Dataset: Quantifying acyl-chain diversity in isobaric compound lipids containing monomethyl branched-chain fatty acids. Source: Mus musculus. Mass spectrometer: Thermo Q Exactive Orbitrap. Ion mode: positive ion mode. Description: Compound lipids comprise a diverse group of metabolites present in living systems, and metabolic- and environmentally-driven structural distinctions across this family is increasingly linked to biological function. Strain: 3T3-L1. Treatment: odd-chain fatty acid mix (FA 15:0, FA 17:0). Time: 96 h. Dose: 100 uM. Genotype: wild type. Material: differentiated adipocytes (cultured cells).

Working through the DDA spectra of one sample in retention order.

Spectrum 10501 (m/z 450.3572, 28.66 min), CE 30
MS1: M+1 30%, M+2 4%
60.0808 (999, C3H10N+), 149.0228 (95, C8H5O3+), 92.0117 (38), 167.0338 (16), 344.0104 (15), 208.2329 (13), 347.1197 (12), 285.9930 (12), 160.8228 (12), 203.0366 (11)
Interpretation: The ion is C27H48NO4+.

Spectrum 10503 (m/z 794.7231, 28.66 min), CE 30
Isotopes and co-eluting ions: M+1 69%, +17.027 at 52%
92.0083 (999), 549.4828 (531), 523.4728 (492), 521.4581 (431), 95.0853 (414, C7H11+), 57.0698 (332, C4H9+), 356.7548 (282), 470.9603 (266), 341.3512 (245), 231.8315 (238), 68.9464 (224)
Interpretation: [M+NH4]+ of TG 46:1, C49H92O6 (rule-based lipid annotation).

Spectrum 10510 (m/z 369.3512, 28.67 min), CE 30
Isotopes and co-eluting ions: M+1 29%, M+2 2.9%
369.3501 (999, C27H45+ precursor), 161.1318 (821, C12H17+), 147.1163 (691, C11H15+), 109.1007 (579, C8H13+), 135.1162 (571, C10H15+), 81.0696 (453, C6H9+), 92.0090 (401), 95.0855 (371, C7H11+), 83.0855 (355, C6H11+), 97.1009 (347, C7H13+), 175.1467 (289, C13H19+), 149.1327 (288, C11H17+), 335.8637 (269), 123.1161 (268, C9H15+), 187.1478 (228, C14H19+), 189.1641 (212, C14H21+), 210.2351 (207), 259.2401 (206), 107.0856 (175, C8H11+), 67.9554 (158)
Interpretation: The ion is C27H45+. Likely class: Steroids and steroid derivatives.

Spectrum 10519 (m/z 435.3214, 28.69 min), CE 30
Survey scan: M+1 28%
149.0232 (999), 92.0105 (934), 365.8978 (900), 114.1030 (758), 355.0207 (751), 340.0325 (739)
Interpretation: Unassigned.

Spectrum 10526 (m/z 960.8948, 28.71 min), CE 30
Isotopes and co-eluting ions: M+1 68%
575.5022 (999, C37H67O4+), 661.6068 (922), 689.6469 (794), 95.0853 (577, C7H11+), 81.0698 (480, C6H9+), 83.0852 (400, C6H11+), 97.1010 (365, C7H13+), 109.1008 (334, C8H13+), 69.0698 (314, C5H9+), 121.1006 (295, C9H13+), 71.0855 (252, C5H11+), 67.0541 (244, C5H7+), 135.1161 (200, C10H15+), 85.1011 (179, C6H13+), 123.1166 (160, C9H15+), 111.1166 (145, C8H15+), 265.2505 (129), 237.2203 (124, C16H29O+), 107.0853 (120, C8H11+), 93.0699 (112, C7H9+), 675.6228 (102), 149.1328 (96, C11H17+)
Interpretation: [M+NH4]+ of TG 58:2, C61H114O6 (rule-based lipid annotation). Sum composition; the individual chains are not resolved.

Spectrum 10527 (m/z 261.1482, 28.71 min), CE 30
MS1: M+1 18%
149.0225 (999, C8H5O3+), 71.0853 (158, C5H11+), 57.0699 (148, C4H9+), 121.0282 (36), 92.0124 (12), 92.0065 (12), 209.0785 (11), 121.0393 (11)
Interpretation: The ion is C16H21O3+. Likely class: Benzene and substituted derivatives.

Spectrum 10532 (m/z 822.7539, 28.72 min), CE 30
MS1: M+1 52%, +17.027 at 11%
549.4880 (999, C35H65O4+), 95.0852 (418, C7H11+), 551.5014 (364, C35H67O4+), 71.0855 (358, C5H11+), 92.0088 (323), 81.0698 (300, C6H9+), 57.0699 (262, C4H9+), 83.0853 (259, C6H11+), 109.1011 (254, C8H13+), 67.0542 (222, C5H7+), 85.1012 (217, C6H13+), 135.1168 (177, C10H15+), 69.0698 (173, C5H9+), 123.1160 (133, C9H15+), 121.1005 (117, C9H13+), 97.1011 (108, C7H13+), 696.9299 (98), 111.1166 (94, C8H15+), 149.1319 (93, C11H17+), 97.0048 (82), 239.2343 (77), 308.8992 (75)
Interpretation: [M+NH4]+ of TG 48:1, C51H96O6 (rule-based lipid annotation).

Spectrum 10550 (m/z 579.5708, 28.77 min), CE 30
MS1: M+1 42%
57.0699 (999, C4H9+), 71.0853 (663, C5H11+), 85.1011 (397, C6H13+), 57.0335 (284, C3H5O+), 71.0813 (136), 485.7317 (99), 83.0853 (98, C6H11+), 81.0696 (97, C6H9+), 304.3767 (92)
Interpretation: Level 4: C38H74O3 | [M+H]+.

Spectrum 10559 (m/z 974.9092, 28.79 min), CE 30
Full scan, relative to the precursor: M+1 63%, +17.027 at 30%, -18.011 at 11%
675.6280 (999, C44H83O4+), 591.5328 (912, C38H71O4+), 95.0853 (784, C7H11+), 88.1118 (643), 81.0698 (630, C6H9+), 69.0698 (579, C5H9+), 83.0852 (531, C6H11+), 687.6269 (424, C45H83O4+), 109.1010 (423, C8H13+), 97.1010 (366, C7H13+), 92.0108 (355), 123.1167 (299, C9H15+), 71.0853 (298, C5H11+), 85.1007 (293, C6H13+), 742.3183 (273), 265.2527 (272, C18H33O+), 625.9951 (247), 99.8917 (229)
Interpretation: The ion is C62H120NO6+. Likely class: Glycerolipids.

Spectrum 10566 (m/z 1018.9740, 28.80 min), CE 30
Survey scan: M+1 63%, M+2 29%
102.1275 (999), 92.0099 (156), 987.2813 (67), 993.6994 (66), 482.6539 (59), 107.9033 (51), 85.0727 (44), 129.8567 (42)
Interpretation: Not annotated.

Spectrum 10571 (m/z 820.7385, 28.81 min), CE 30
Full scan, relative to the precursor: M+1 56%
549.4869 (999, C35H65O4+), 547.4725 (448, C35H63O4+), 92.0091 (274), 83.0852 (245, C6H11+), 69.0696 (219, C5H9+), 237.2203 (212, C16H29O+), 81.0699 (209, C6H9+), 95.0853 (188, C7H11+), 121.1006 (183, C9H13+), 109.1011 (145, C8H13+), 135.1162 (133, C10H15+), 575.4956 (129), 57.0700 (127, C4H9+), 97.1011 (126, C7H13+), 482.3989 (113), 772.6380 (105), 372.1702 (104), 85.1010 (101, C6H13+), 298.1147 (95), 333.3141 (93, C23H41O+), 147.1382 (88, C8H19O2+), 102.0660 (75)
Interpretation: Lipid: TG 48:2 (C51H94O6, [M+NH4]+).

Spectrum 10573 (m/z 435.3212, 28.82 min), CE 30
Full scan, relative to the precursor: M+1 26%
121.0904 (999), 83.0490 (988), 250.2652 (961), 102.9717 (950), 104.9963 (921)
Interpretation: No confident match or formula.
